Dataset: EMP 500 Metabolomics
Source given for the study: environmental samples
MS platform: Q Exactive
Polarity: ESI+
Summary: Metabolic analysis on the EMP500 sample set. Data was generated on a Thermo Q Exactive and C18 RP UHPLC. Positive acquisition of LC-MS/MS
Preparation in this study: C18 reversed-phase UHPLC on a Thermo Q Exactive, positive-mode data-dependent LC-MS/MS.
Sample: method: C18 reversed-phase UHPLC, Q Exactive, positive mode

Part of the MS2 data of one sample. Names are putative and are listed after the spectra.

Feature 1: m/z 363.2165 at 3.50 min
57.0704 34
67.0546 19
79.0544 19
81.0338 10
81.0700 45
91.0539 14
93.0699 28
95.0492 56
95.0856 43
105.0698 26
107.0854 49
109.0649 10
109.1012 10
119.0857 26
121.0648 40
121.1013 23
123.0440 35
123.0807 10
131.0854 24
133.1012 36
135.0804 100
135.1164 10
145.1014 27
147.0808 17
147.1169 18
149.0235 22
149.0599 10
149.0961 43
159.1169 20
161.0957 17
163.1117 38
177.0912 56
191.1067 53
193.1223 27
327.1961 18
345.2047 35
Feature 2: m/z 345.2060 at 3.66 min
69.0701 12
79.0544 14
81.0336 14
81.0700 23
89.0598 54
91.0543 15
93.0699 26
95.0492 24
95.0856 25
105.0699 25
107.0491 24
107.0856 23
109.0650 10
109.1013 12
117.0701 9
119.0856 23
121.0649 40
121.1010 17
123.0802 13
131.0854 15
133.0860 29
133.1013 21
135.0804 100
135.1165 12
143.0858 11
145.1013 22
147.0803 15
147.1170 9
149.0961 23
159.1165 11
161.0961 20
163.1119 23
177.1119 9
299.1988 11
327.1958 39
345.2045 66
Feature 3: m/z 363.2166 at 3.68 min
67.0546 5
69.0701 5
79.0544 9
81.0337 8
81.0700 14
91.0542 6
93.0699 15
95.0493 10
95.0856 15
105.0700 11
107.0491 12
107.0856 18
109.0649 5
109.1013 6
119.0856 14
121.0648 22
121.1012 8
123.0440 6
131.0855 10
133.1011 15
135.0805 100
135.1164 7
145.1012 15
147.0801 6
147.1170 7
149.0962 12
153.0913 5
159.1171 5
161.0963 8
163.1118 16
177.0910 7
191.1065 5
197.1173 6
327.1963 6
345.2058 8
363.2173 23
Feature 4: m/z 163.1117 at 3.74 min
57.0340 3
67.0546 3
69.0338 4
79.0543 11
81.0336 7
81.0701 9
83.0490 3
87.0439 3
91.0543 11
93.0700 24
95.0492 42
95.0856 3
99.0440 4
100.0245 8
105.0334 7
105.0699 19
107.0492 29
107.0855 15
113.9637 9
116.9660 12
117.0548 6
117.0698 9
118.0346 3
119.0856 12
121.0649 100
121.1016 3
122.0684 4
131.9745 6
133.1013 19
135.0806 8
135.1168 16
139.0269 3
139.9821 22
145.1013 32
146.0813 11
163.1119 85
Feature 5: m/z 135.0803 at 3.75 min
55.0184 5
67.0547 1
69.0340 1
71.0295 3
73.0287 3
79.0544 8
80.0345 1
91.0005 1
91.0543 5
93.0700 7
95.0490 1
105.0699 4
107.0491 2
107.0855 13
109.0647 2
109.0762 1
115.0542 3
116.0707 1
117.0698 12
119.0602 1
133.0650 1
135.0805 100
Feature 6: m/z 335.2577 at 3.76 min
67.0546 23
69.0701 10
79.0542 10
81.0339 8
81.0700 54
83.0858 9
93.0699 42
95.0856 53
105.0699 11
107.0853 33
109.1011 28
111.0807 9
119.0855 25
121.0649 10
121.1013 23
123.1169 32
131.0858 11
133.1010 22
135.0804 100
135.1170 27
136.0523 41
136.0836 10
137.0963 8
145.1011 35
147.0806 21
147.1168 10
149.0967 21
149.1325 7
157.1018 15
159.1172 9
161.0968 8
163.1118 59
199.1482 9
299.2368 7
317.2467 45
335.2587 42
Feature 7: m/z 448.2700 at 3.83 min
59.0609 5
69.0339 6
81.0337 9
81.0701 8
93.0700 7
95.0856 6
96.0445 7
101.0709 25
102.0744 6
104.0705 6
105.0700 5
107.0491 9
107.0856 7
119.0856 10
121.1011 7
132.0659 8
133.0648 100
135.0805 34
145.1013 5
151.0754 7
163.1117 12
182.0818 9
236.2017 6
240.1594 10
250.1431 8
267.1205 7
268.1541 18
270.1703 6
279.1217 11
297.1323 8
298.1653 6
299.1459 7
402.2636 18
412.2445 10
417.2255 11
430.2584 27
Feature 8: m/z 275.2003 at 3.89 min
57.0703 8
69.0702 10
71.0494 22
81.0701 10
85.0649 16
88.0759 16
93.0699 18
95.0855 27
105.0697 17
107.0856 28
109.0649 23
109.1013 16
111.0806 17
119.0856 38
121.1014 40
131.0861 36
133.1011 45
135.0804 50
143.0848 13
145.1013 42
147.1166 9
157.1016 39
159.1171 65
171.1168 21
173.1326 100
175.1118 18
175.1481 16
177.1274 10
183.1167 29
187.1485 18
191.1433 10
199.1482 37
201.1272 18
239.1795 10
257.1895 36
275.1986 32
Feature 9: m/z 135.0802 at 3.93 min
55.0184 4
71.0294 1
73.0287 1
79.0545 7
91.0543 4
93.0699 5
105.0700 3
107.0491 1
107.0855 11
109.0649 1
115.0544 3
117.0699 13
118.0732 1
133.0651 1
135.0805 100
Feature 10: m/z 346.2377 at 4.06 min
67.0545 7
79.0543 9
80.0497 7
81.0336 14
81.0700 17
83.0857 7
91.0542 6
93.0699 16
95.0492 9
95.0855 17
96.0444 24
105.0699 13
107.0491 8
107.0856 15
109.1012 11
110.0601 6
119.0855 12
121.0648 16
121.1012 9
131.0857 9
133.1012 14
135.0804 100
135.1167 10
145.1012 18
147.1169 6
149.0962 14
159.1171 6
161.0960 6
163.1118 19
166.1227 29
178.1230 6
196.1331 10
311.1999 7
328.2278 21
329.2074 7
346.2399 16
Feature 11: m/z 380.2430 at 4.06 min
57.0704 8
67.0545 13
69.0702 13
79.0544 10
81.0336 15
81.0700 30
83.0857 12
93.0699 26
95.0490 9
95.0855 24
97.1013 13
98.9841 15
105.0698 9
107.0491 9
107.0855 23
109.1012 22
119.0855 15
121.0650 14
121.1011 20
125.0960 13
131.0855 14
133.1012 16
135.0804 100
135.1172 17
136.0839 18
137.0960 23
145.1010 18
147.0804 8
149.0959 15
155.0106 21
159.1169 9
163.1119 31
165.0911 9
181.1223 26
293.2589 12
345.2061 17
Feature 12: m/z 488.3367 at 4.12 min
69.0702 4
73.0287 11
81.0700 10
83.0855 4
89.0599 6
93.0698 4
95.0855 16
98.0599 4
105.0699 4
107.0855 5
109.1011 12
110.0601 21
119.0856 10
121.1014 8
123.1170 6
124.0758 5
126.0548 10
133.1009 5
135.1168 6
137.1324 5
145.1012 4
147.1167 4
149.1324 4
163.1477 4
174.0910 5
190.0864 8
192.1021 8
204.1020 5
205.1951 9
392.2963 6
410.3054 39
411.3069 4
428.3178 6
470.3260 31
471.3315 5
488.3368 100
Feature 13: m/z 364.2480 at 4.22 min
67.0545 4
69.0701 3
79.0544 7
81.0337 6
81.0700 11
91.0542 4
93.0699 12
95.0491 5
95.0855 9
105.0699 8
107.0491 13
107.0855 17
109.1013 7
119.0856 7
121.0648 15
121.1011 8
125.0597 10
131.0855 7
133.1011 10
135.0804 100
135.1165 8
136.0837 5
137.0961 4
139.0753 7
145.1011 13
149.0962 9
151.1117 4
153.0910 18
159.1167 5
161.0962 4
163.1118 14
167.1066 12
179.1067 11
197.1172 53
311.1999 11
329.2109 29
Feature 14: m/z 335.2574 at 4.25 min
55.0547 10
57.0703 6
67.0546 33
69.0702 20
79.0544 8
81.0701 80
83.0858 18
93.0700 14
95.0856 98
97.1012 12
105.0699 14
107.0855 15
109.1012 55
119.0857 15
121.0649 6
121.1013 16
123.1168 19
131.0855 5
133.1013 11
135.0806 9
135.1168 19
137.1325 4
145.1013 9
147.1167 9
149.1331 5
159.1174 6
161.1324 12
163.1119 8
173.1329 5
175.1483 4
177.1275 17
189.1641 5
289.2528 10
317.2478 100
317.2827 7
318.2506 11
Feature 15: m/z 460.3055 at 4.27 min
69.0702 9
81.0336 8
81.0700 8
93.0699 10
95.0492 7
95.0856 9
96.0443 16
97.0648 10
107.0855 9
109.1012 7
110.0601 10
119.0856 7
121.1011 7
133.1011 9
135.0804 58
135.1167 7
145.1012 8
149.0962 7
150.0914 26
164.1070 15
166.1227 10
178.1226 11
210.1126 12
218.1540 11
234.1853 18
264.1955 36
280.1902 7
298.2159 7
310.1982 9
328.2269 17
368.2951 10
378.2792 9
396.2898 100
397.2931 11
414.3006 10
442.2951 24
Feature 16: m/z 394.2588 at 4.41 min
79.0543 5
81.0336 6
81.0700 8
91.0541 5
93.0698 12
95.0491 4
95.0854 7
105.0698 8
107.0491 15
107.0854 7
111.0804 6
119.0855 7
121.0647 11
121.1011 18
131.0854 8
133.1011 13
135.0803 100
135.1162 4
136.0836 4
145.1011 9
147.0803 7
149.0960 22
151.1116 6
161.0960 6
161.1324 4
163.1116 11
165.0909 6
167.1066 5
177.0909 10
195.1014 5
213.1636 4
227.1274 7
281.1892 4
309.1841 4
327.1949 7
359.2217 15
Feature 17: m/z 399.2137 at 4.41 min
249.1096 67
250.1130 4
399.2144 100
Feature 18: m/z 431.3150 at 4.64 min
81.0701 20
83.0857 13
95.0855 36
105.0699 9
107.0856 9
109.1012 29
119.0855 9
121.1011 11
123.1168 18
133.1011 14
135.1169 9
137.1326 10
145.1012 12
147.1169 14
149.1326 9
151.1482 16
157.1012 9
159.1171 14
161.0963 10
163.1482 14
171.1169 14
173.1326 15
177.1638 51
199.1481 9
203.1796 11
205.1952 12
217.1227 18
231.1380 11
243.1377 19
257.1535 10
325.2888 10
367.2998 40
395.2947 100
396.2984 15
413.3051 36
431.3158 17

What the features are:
1 (363.2165): Likely formula C21H30O5 ([M+H]+, ion C21H31O5+).
Fragment ions: 345.2047: C21H29O4+ | 327.1961: C21H27O3+ | 193.1223: C12H17O2+ | 191.1067: C12H15O2+ | 177.0912: C11H13O2+ | 163.1117: C11H15O+ | 161.0957: C11H13O+ | 159.1169: C12H15+ | 149.0961: C10H13O+ | 149.0599: C9H9O2+ | 149.0235: C8H5O3+ | 147.1169: C11H15+ | 147.0808: C10H11O+ | 145.1014: C11H13+ | 135.1164: C10H15+ | 135.0804: C9H11O+ | 133.1012: C10H13+ | 131.0854: C10H11+ | 123.0807: C8H11O+ | 123.0440: C7H7O2+ | 121.1013: C9H13+ | 121.0648: C8H9O+ | 119.0857: C9H11+ | 109.1012: C8H13+ | 109.0649: C7H9O+ | 107.0854: C8H11+ | 105.0698: C8H9+ | 95.0856: C7H11+ | 95.0492: C6H7O+ | 93.0699: C7H9+ | 91.0539: C7H7+ | 81.0700: C6H9+ | 81.0338: C5H5O+ | 79.0544: C6H7+ | 67.0546: C5H7+ | 57.0704: C4H9+
2 (345.2060): The ion is C21H29O4+.
Fragment ions: 345.2045: precursor | 327.1958: C21H27O3+ | 163.1119: C11H15O+ | 161.0961: C11H13O+ | 159.1165: C12H15+ | 149.0961: C10H13O+ | 147.1170: C11H15+ | 147.0803: C10H11O+ | 145.1013: C11H13+ | 143.0858: C11H11+ | 135.1165: C10H15+ | 135.0804: C9H11O+ | 133.1013: C10H13+ | 131.0854: C10H11+ | 123.0802: C8H11O+ | 121.1010: C9H13+ | 121.0649: C8H9O+ | 119.0856: C9H11+ | 117.0701: C9H9+ | 109.1013: C8H13+ | 109.0650: C7H9O+ | 107.0856: C8H11+ | 107.0491: C7H7O+ | 105.0699: C8H9+ | 95.0856: C7H11+ | 95.0492: C6H7O+ | 93.0699: C7H9+ | 91.0543: C7H7+ | 81.0700: C6H9+ | 81.0336: C5H5O+ | 79.0544: C6H7+ | 69.0701: C5H9+
3 (363.2166): Likely formula C21H30O5 ([M+H]+, ion C21H31O5+). (p = 0.81).
Fragment ions: 363.2173: precursor | 345.2058: C21H29O4+ | 327.1963: C21H27O3+ | 197.1173: C11H17O3+ | 191.1065: C12H15O2+ | 177.0910: C11H13O2+ | 163.1118: C11H15O+ | 161.0963: C11H13O+ | 159.1171: C12H15+ | 153.0913: C9H13O2+ | 149.0962: C10H13O+ | 147.1170: C11H15+ | 147.0801: C10H11O+ | 145.1012: C11H13+ | 135.1164: C10H15+ | 135.0805: C9H11O+ | 133.1011: C10H13+ | 131.0855: C10H11+ | 123.0440: C7H7O2+ | 121.1012: C9H13+ | 121.0648: C8H9O+ | 119.0856: C9H11+ | 109.1013: C8H13+ | 109.0649: C7H9O+ | 107.0856: C8H11+ | 107.0491: C7H7O+ | 105.0700: C8H9+ | 95.0856: C7H11+ | 95.0493: C6H7O+ | 93.0699: C7H9+ | 91.0542: C7H7+ | 81.0700: C6H9+ | 81.0337: C5H5O+ | 79.0544: C6H7+ | 69.0701: C5H9+ | 67.0546: C5H7+
4 (163.1117): The ion is C11H15O+. (p = 1.00).
Fragment ions: 163.1119: precursor | 145.1013: C11H13+ | 135.1168: C10H15+ | 135.0806: C9H11O+ | 133.1013: C10H13+ | 121.0649: C8H9O+ | 119.0856: C9H11+ | 117.0698: C9H9+ | 107.0855: C8H11+ | 107.0492: C7H7O+ | 105.0699: C8H9+ | 105.0334: C7H5O+ | 95.0492: C6H7O+ | 93.0700: C7H9+ | 91.0543: C7H7+ | 81.0701: C6H9+ | 81.0336: C5H5O+ | 79.0543: C6H7+
5 (135.0803): The ion is C9H11O+. (p = 1.00).
Fragment ions: 135.0805: precursor | 117.0698: C9H9+ | 109.0647: C7H9O+ | 107.0855: C8H11+ | 107.0491: C7H7O+ | 105.0699: C8H9+ | 95.0490: C6H7O+ | 93.0700: C7H9+ | 91.0543: C7H7+ | 79.0544: C6H7+ | 69.0340: C4H5O+ | 67.0547: C5H7+ | 55.0184: C3H3O+
6 (335.2577): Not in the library, but it fragments like Androsterone (CC12CCC3C(CCC4CC(O)CCC43C)C1CCC2=O) offset by +44.0262 = +C2H4O. That gives C21H34O3 ([M+H]+). The link is tentative.
Fragment ions: 335.2587: precursor | 299.2368: C21H31O+ | 163.1118: C11H15O+ | 161.0968: C11H13O+ | 159.1172: C12H15+ | 157.1018: C12H13+ | 149.1325: C11H17+ | 149.0967: C10H13O+ | 147.1168: C11H15+ | 147.0806: C10H11O+ | 145.1011: C11H13+ | 137.0963: C9H13O+ | 135.1170: C10H15+ | 135.0804: C9H11O+ | 133.1010: C10H13+ | 131.0858: C10H11+ | 121.1013: C9H13+ | 121.0649: C8H9O+ | 119.0855: C9H11+ | 111.0807: C7H11O+ | 109.1011: C8H13+ | 107.0853: C8H11+ | 105.0699: C8H9+ | 95.0856: C7H11+ | 93.0699: C7H9+ | 83.0858: C6H11+ | 81.0700: C6H9+ | 79.0542: C6H7+ | 69.0701: C5H9+ | 67.0546: C5H7+
7 (448.2700): Tentative composition C25H38NO6+. (p = 0.65).
Fragment ions: 430.2584: C25H36NO5+ | 417.2255: C24H33O6+ | 402.2636: C24H36NO4+ | 298.1653: C15H24NO5+ | 297.1323: C15H21O6+ | 279.1217: C15H19O5+ | 270.1703: C14H24NO4+ | 268.1541: C14H22NO4+ | 250.1431: C14H20NO3+ | 240.1594: C13H22NO3+ | 236.2017: C15H26NO+ | 182.0818: C9H12NO3+ | 163.1117: C11H15O+ | 151.0754: C9H11O2+ | 145.1013: C11H13+ | 135.0805: C9H11O+ | 133.0648: C9H9O+ | 132.0659: C5H10NO3+ | 121.1011: C9H13+ | 119.0856: C9H11+ | 107.0856: C8H11+ | 107.0491: C7H7O+ | 105.0700: C8H9+ | 104.0705: C4H10NO2+ | 96.0445: C5H6NO+ | 95.0856: C7H11+ | 93.0700: C7H9+ | 81.0701: C6H9+ | 81.0337: C5H5O+ | 69.0339: C4H5O+
8 (275.2003): The ion is C18H27O2+. Class: Prenol lipids. (p = 1.00).
Fragment ions: 275.1986: precursor | 257.1895: C18H25O+ | 239.1795: C18H23+ | 201.1272: C14H17O+ | 199.1482: C15H19+ | 191.1433: C13H19O+ | 187.1485: C14H19+ | 177.1274: C12H17O+ | 175.1481: C13H19+ | 175.1118: C12H15O+ | 173.1326: C13H17+ | 171.1168: C13H15+ | 159.1171: C12H15+ | 157.1016: C12H13+ | 147.1166: C11H15+ | 145.1013: C11H13+ | 143.0848: C11H11+ | 135.0804: C9H11O+ | 133.1011: C10H13+ | 131.0861: C10H11+ | 121.1014: C9H13+ | 119.0856: C9H11+ | 111.0806: C7H11O+ | 109.1013: C8H13+ | 109.0649: C7H9O+ | 107.0856: C8H11+ | 105.0697: C8H9+ | 95.0855: C7H11+ | 93.0699: C7H9+ | 85.0649: C5H9O+ | 81.0701: C6H9+ | 71.0494: C4H7O+ | 69.0702: C5H9+ | 57.0703: C4H9+
9 (135.0802): The ion is C9H11O+.
Fragment ions: 135.0805: precursor | 117.0699: C9H9+ | 109.0649: C7H9O+ | 107.0855: C8H11+ | 107.0491: C7H7O+ | 105.0700: C8H9+ | 93.0699: C7H9+ | 91.0543: C7H7+ | 79.0545: C6H7+ | 55.0184: C3H3O+
10 (346.2377): Likely formula C21H31NO3 ([M+H]+, ion C21H32NO3+).
Fragment ions: 346.2399: precursor | 328.2278: C21H30NO2+ | 311.1999: C21H27O2+ | 196.1331: C11H18NO2+ | 178.1230: C11H16NO+ | 166.1227: C10H16NO+ | 163.1118: C11H15O+ | 161.0960: C11H13O+ | 159.1171: C12H15+ | 149.0962: C10H13O+ | 147.1169: C11H15+ | 145.1012: C11H13+ | 135.1167: C10H15+ | 135.0804: C9H11O+ | 133.1012: C10H13+ | 131.0857: C10H11+ | 121.1012: C9H13+ | 121.0648: C8H9O+ | 119.0855: C9H11+ | 110.0601: C6H8NO+ | 109.1012: C8H13+ | 107.0856: C8H11+ | 107.0491: C7H7O+ | 105.0699: C8H9+ | 96.0444: C5H6NO+ | 95.0855: C7H11+ | 95.0492: C6H7O+ | 93.0699: C7H9+ | 91.0542: C7H7+ | 83.0857: C6H11+ | 81.0700: C6H9+ | 81.0336: C5H5O+ | 80.0497: C5H6N+ | 79.0543: C6H7+ | 67.0545: C5H7+
11 (380.2430): Likely formula C21H30O5 ([M+NH4]+, ion C21H34NO5+). (p = 0.97).
Structure candidates for C21H30O5 [M+NH4]+, most likely first: CC(=CCCC12CC(=O)OC1O2)CC(O)CC(C)CCCc1ccoc1, p=9% | CC(=CCCC1C(=O)OC2OC21)CC(O)CC(C)CCCc1ccoc1, p=9% | other, p=82%
Fragment ions: 345.2061: C21H29O4+ | 181.1223: C11H17O2+ | 165.0911: C10H13O2+ | 163.1119: C11H15O+ | 159.1169: C12H15+ | 149.0959: C10H13O+ | 147.0804: C10H11O+ | 145.1010: C11H13+ | 137.0960: C9H13O+ | 135.1172: C10H15+ | 135.0804: C9H11O+ | 133.1012: C10H13+ | 131.0855: C10H11+ | 125.0960: C8H13O+ | 121.1011: C9H13+ | 121.0650: C8H9O+ | 119.0855: C9H11+ | 109.1012: C8H13+ | 107.0855: C8H11+ | 107.0491: C7H7O+ | 105.0698: C8H9+ | 97.1013: C7H13+ | 95.0855: C7H11+ | 95.0490: C6H7O+ | 93.0699: C7H9+ | 83.0857: C6H11+ | 81.0700: C6H9+ | 81.0336: C5H5O+ | 79.0544: C6H7+ | 69.0702: C5H9+ | 67.0545: C5H7+ | 57.0704: C4H9+
12 (488.3367): The ion is C29H46NO5+.
Fragment ions: 488.3368: precursor | 470.3260: C29H44NO4+ | 428.3178: C27H42NO3+ | 410.3054: C27H40NO2+ | 392.2963: C27H38NO+ | 205.1951: C15H25+ | 204.1020: C12H14NO2+ | 192.1021: C11H14NO2+ | 190.0864: C11H12NO2+ | 174.0910: C11H12NO+ | 163.1477: C12H19+ | 149.1324: C11H17+ | 147.1167: C11H15+ | 145.1012: C11H13+ | 137.1324: C10H17+ | 135.1168: C10H15+ | 133.1009: C10H13+ | 126.0548: C6H8NO2+ | 124.0758: C7H10NO+ | 123.1170: C9H15+ | 121.1014: C9H13+ | 119.0856: C9H11+ | 110.0601: C6H8NO+ | 109.1011: C8H13+ | 107.0855: C8H11+ | 105.0699: C8H9+ | 98.0599: C5H8NO+ | 95.0855: C7H11+ | 93.0698: C7H9+ | 83.0855: C6H11+ | 81.0700: C6H9+ | 73.0287: C3H5O2+ | 69.0702: C5H9+
13 (364.2480): The ion is C21H34NO4+.
Fragment ions: 329.2109: C21H29O3+ | 311.1999: C21H27O2+ | 197.1172: C11H17O3+ | 179.1067: C11H15O2+ | 167.1066: C10H15O2+ | 163.1118: C11H15O+ | 159.1167: C12H15+ | 153.0910: C9H13O2+ | 151.1117: C10H15O+ | 149.0962: C10H13O+ | 145.1011: C11H13+ | 139.0753: C8H11O2+ | 135.1165: C10H15+ | 135.0804: C9H11O+ | 133.1011: C10H13+ | 131.0855: C10H11+ | 125.0597: C7H9O2+ | 121.1011: C9H13+ | 121.0648: C8H9O+ | 119.0856: C9H11+ | 109.1013: C8H13+ | 107.0855: C8H11+ | 107.0491: C7H7O+ | 105.0699: C8H9+ | 95.0855: C7H11+ | 95.0491: C6H7O+ | 93.0699: C7H9+ | 91.0542: C7H7+ | 81.0700: C6H9+ | 81.0337: C5H5O+ | 79.0544: C6H7+
14 (335.2574): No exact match. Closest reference: FA 20:3 ([M+H-H2O]+ 289.2526), shifted by +46.0055 (+CH2O2). That gives C21H35O3+. Treat the relationship as a lead only.
Fragment ions: 317.2478: C21H33O2+ | 289.2528: C20H33O+ | 189.1641: C14H21+ | 175.1483: C13H19+ | 173.1329: C13H17+ | 161.1324: C12H17+ | 159.1174: C12H15+ | 149.1331: C11H17+ | 147.1167: C11H15+ | 145.1013: C11H13+ | 137.1325: C10H17+ | 135.1168: C10H15+ | 133.1013: C10H13+ | 131.0855: C10H11+ | 123.1168: C9H15+ | 121.1013: C9H13+ | 119.0857: C9H11+ | 109.1012: C8H13+ | 107.0855: C8H11+ | 105.0699: C8H9+ | 97.1012: C7H13+ | 95.0856: C7H11+ | 93.0700: C7H9+ | 83.0858: C6H11+ | 81.0701: C6H9+ | 79.0544: C6H7+ | 69.0702: C5H9+ | 67.0546: C5H7+ | 57.0703: C4H9+ | 55.0547: C4H7+
15 (460.3055): The ion is C27H42NO5+. (p = 1.00).
Fragment ions: 442.2951: C27H40NO4+ | 414.3006: C26H40NO3+ | 396.2898: C26H38NO2+ | 378.2792: C26H36NO+ | 368.2951: C25H38NO+ | 328.2269: C21H30NO2+ | 298.2159: C20H28NO+ | 280.1902: C16H26NO3+ | 264.1955: C16H26NO2+ | 234.1853: C15H24NO+ | 218.1540: C14H20NO+ | 210.1126: C11H16NO3+ | 178.1226: C11H16NO+ | 166.1227: C10H16NO+ | 164.1070: C10H14NO+ | 150.0914: C9H12NO+ | 149.0962: C10H13O+ | 145.1012: C11H13+ | 135.1167: C10H15+ | 135.0804: C9H11O+ | 133.1011: C10H13+ | 121.1011: C9H13+ | 119.0856: C9H11+ | 110.0601: C6H8NO+ | 109.1012: C8H13+ | 107.0855: C8H11+ | 97.0648: C6H9O+ | 96.0443: C5H6NO+ | 95.0856: C7H11+ | 95.0492: C6H7O+ | 93.0699: C7H9+ | 81.0700: C6H9+ | 81.0336: C5H5O+ | 69.0702: C5H9+
16 (394.2588): The ion is C22H36NO5+.
Fragment ions: 359.2217: C22H31O4+ | 327.1949: C21H27O3+ | 227.1274: C12H19O4+ | 213.1636: C16H21+ | 195.1014: C11H15O3+ | 177.0909: C11H13O2+ | 167.1066: C10H15O2+ | 165.0909: C10H13O2+ | 163.1116: C11H15O+ | 161.0960: C11H13O+ | 151.1116: C10H15O+ | 149.0960: C10H13O+ | 147.0803: C10H11O+ | 145.1011: C11H13+ | 135.1162: C10H15+ | 135.0803: C9H11O+ | 133.1011: C10H13+ | 131.0854: C10H11+ | 121.1011: C9H13+ | 121.0647: C8H9O+ | 119.0855: C9H11+ | 111.0804: C7H11O+ | 107.0854: C8H11+ | 107.0491: C7H7O+ | 105.0698: C8H9+ | 95.0854: C7H11+ | 93.0698: C7H9+ | 91.0541: C7H7+ | 81.0700: C6H9+ | 81.0336: C5H5O+ | 79.0543: C6H7+
17 (399.2137): Likely formula C22H32O5 ([M+Na]+, ion C22H32NaO5+). (p = 0.96).
Structure candidates for C22H32O5 [M+Na]+, most likely first: irciformonin B, CC(=CC(O)CC(C)=CCCc1ccoc1)CCC(O)C1(C)CCC(=O)O1, p=13% | other, p=87%
Fragment ions: 399.2144: precursor | 249.1096: C12H18NaO4+
18 (431.3150): Level 3: related to the [M+H-2H2O]+ ion of 2-[(E)-11-hydroxy-6-(hydroxymethyl)-2,4,8,10-tetramethyldodec-2-enylidene]-4-methylpentanedioic acid, CC(=CC(C)CC(CO)CC(C)CC(C)C(C)O)C=C(CC(C)C(=O)O)C(=O)O, with +C4H6 (+54.0470 Da). Ion formula C27H43O4+. The link is tentative.
Fragment ions: 431.3158: precursor | 413.3051: C27H41O3+ | 395.2947: C27H39O2+ | 367.2998: C26H39O+ | 243.1377: C16H19O2+ | 177.1638: C13H21+ | 173.1326: C13H17+ | 163.1482: C12H19+ | 161.0963: C11H13O+ | 159.1171: C12H15+ | 151.1482: C11H19+ | 149.1326: C11H17+ | 147.1169: C11H15+ | 145.1012: C11H13+ | 137.1326: C10H17+ | 135.1169: C10H15+ | 133.1011: C10H13+ | 123.1168: C9H15+ | 121.1011: C9H13+ | 119.0855: C9H11+ | 109.1012: C8H13+ | 107.0856: C8H11+ | 105.0699: C8H9+ | 95.0855: C7H11+ | 83.0857: C6H11+ | 81.0701: C6H9+
